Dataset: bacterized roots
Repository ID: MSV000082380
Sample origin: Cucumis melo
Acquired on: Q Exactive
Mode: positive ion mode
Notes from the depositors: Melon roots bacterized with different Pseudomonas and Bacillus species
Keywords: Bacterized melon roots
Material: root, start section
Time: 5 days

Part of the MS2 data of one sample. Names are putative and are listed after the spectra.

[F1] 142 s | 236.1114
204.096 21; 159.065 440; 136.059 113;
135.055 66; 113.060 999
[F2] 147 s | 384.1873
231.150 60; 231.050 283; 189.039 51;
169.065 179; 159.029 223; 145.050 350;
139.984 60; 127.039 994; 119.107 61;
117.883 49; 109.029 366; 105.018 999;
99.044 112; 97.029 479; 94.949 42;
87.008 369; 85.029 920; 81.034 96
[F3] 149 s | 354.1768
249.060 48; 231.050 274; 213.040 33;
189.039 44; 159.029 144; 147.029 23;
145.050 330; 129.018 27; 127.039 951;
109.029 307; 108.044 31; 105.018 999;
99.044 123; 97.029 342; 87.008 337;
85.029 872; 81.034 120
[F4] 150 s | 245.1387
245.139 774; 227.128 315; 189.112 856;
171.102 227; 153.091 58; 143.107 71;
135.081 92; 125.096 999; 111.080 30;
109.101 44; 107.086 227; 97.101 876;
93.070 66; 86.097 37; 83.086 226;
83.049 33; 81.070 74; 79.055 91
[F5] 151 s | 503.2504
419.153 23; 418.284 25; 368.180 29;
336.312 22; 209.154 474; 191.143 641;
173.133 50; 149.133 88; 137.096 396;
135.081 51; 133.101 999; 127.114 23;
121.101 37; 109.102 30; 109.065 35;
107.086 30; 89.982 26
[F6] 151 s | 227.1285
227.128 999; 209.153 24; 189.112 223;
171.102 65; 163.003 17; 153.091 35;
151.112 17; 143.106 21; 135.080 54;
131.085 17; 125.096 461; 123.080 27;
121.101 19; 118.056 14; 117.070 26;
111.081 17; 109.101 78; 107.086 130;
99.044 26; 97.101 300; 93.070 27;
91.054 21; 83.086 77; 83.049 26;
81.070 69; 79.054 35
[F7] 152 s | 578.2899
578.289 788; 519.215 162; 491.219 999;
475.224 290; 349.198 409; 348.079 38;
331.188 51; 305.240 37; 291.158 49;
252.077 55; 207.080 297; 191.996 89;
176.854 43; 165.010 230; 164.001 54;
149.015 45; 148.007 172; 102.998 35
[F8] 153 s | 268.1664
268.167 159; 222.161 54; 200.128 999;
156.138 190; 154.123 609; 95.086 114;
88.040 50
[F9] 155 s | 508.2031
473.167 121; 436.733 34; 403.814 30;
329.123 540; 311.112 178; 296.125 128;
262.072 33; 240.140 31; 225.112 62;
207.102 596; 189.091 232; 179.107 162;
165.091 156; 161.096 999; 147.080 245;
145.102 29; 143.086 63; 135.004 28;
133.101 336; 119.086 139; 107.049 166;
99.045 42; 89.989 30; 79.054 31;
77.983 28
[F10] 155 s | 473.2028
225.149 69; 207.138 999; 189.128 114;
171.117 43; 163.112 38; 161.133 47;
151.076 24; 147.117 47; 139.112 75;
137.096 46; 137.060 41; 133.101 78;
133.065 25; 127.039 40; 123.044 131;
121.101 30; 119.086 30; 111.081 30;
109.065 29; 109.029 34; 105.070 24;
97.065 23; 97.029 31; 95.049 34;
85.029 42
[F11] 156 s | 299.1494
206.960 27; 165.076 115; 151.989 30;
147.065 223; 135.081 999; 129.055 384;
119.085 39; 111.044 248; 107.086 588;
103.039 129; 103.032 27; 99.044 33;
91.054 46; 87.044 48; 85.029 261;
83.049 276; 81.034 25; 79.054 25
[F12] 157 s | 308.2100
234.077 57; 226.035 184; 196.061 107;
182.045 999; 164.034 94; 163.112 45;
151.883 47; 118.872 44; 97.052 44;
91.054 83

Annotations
F1 (236.1114): No confident match or formula.
F2 (384.1873): Ion C15H30NO10+, likely [M+NH4]+ of C15H26O10; structure open.
Candidates for C15H26O10 [M+NH4]+, with the chance of each: CCCCOCCOC1OC(COC(=O)CC(=O)O)C(O)C(O)C1O (in silico) 0.19 | other 0.81
Peaks: m/z 81.034 C5H5O+ | m/z 85.029 C4H5O2+ | m/z 87.008 C3H3O3+ | m/z 97.029 C5H5O2+ | m/z 99.044 C5H7O2+ | m/z 105.018 C3H5O4+ | m/z 109.029 C6H5O2+ | m/z 119.107 C6H15O2+ | m/z 127.039 C6H7O3+ | m/z 145.050 C6H9O4+ | m/z 159.029 C6H7O5+ | m/z 169.065 C12H9O+ | m/z 189.039 C7H9O6+ (loss of C8H21NO4)
F3 (354.1768): Ion C14H28NO9+, likely [M+NH4]+ of C14H24O9; structure open. Class: Fatty Acyls. (p = 1.00).
Candidates for C14H24O9 [M+NH4]+, with the chance of each: CC(C)CCOC1OC(COC(=O)CC(=O)O)C(O)C(O)C1O (in silico) 0.07 | CCCCCOC1OC(COC(=O)CC(=O)O)C(O)C(O)C1O (in silico) 0.05 | other 0.88
Peaks: m/z 81.034 C5H5O+ | m/z 85.029 C4H5O2+ | m/z 87.008 C3H3O3+ | m/z 97.029 C5H5O2+ | m/z 99.044 C5H7O2+ | m/z 105.018 C3H5O4+ | m/z 109.029 C6H5O2+ | m/z 127.039 C6H7O3+ | m/z 145.050 C6H9O4+ | m/z 159.029 C6H7O5+ (loss of C8H21NO4) | m/z 189.039 C7H9O6+ (loss of C7H19NO3)
F4 (245.1387): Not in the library, but it fragments like Diethyl 2-methyl-3-oxosuccinate (CCOC(=O)C(=O)C(C)C(=O)OCC) offset by +42.0470 = +C3H6. Ion C12H21O5+, neutral C12H20O5. Treat the relationship as a lead only.
Peaks: m/z 79.055 C6H7+ (loss of C6H14O5) | m/z 81.070 C6H9+ (loss of C6H12O5) | m/z 83.086 C6H11+ (loss of C6H10O5) | m/z 93.070 C7H9+ (loss of C5H12O5) | m/z 97.101 C7H13+ (loss of C5H8O5) | m/z 107.086 C8H11+ (loss of C4H10O5) | m/z 109.101 C8H13+ (loss of C4H8O5) | m/z 111.080 C7H11O+ (loss of C5H10O4) | m/z 125.096 C8H13O+ (loss of C4H8O4) | m/z 135.081 C9H11O+ (loss of C3H10O4) | m/z 153.091 C9H13O2+ (loss of C3H8O3) | m/z 171.102 C9H15O3+ (loss of C3H6O2) | m/z 189.112 C9H17O4+ (loss of C3H4O) | m/z 245.139 C12H21O5+ (precursor)
F5 (503.2504): Composition C24H39O11+; not identified further. Class: Fatty Acyls.
Peaks: m/z 133.101 C10H13+ | m/z 135.081 C9H11O+ | m/z 137.096 C9H13O+ | m/z 149.133 C11H17+ | m/z 173.133 C13H17+ | m/z 191.143 C13H19O+ | m/z 209.154 C13H21O2+
F6 (227.1285): Composition C12H19O4+; not identified further.
Peaks: m/z 79.054 C6H7+ (loss of C6H12O4) | m/z 81.070 C6H9+ (loss of C6H10O4) | m/z 83.049 C5H7O+ (loss of C7H12O3) | m/z 83.086 C6H11+ (loss of C6H8O4) | m/z 91.054 C7H7+ (loss of C5H12O4) | m/z 93.070 C7H9+ (loss of C5H10O4) | m/z 97.101 C7H13+ (loss of C5H6O4) | m/z 99.044 C5H7O2+ (loss of C7H12O2) | m/z 107.086 C8H11+ (loss of C4H8O4) | m/z 109.101 C8H13+ (loss of C4H6O4) | m/z 117.070 C9H9+ (loss of C3H10O4) | m/z 123.080 C8H11O+ (loss of C4H8O3) | m/z 125.096 C8H13O+ (loss of C4H6O3) | m/z 135.080 C9H11O+ (loss of C3H8O3) | m/z 143.106 C8H15O2+ (loss of C4H4O2) | m/z 153.091 C9H13O2+ (loss of C3H6O2) | m/z 171.102 C9H15O3+ (loss of C3H4O) | m/z 189.112 C9H17O4+ (loss of C3H2) | m/z 227.128 C12H19O4+ (precursor)
F7 (578.2899): Unknown.
F8 (268.1664): Ion C13H22N3O3+, likely [M+H]+ of C13H21N3O3; structure open. Class: Carboxylic acids and derivatives. (p = 0.97).
Peaks: m/z 88.040 C3H6NO2+ (loss of C10H16N2O) | m/z 95.086 C7H11+ (loss of C6H11N3O3) | m/z 154.123 C9H16NO+ (loss of C4H6N2O2) | m/z 156.138 C9H18NO+ (loss of C4H4N2O2) | m/z 200.128 C10H18NO3+ (loss of C3H4N2) | m/z 222.161 C12H20N3O+ (loss of CH2O2) | m/z 268.167 C13H22N3O3+ (precursor)
F9 (508.2031): Ion C21H34NO13+, likely [M+NH4]+ of C21H30O13; structure open. (p = 0.98).
Peaks: m/z 99.045 C5H7O2+ | m/z 107.049 C7H7O+ | m/z 119.086 C9H11+ | m/z 133.101 C10H13+ | m/z 143.086 C11H11+ | m/z 147.080 C10H11O+ | m/z 161.096 C11H13O+ | m/z 165.091 C10H13O2+ | m/z 179.107 C11H15O2+ | m/z 189.091 C12H13O2+ | m/z 207.102 C12H15O3+ | m/z 225.112 C12H17O4+ | m/z 296.125 C15H20O6+• | m/z 311.112 C15H19O7+ (loss of C6H15NO6) | m/z 329.123 C15H21O8+ (loss of C6H13NO5) | m/z 473.167 C21H29O12+ (loss of H2O + NH3)
F10 (473.2028): Composition C22H33O11+; not identified further.
Peaks: m/z 85.029 C4H5O2+ | m/z 123.044 C7H7O2+ | m/z 127.039 C6H7O3+ | m/z 133.101 C10H13+ | m/z 137.060 C8H9O2+ | m/z 137.096 C9H13O+ | m/z 139.112 C9H15O+ | m/z 147.117 C11H15+ | m/z 161.133 C12H17+ | m/z 171.117 C13H15+ | m/z 189.128 C13H17O+ | m/z 207.138 C13H19O2+ | m/z 225.149 C13H21O3+
F11 (299.1494): Ion C15H23O6+, likely [M+H]+ of C15H22O6; structure open.
Candidates for C15H22O6 [M+H]+, with the chance of each: Cc1ccc(C2OCC(O)C(C(O)C(O)CO)O2)cc1C 0.17 | Cc1ccc(C2OC(CO)C(O)C(C(O)CO)O2)cc1C 0.08 | Cc1ccc(C2OCC(O)C(C(O)C(O)CO)O2)c(C)c1 0.06 | other 0.69
Peaks: m/z 83.049 C5H7O+ | m/z 85.029 C4H5O2+ | m/z 87.044 C4H7O2+ | m/z 91.054 C7H7+ | m/z 103.039 C4H7O3+ (loss of C11H16O3) | m/z 107.086 C8H11+ (loss of C7H12O6) | m/z 111.044 C6H7O2+ (loss of C9H16O4) | m/z 129.055 C6H9O3+ (loss of C9H14O3) | m/z 135.081 C9H11O+ (loss of C6H12O5) | m/z 147.065 C6H11O4+ (loss of C9H12O2) | m/z 165.076 C6H13O5+ (loss of C9H10O)
F12 (308.2100): Unknown.
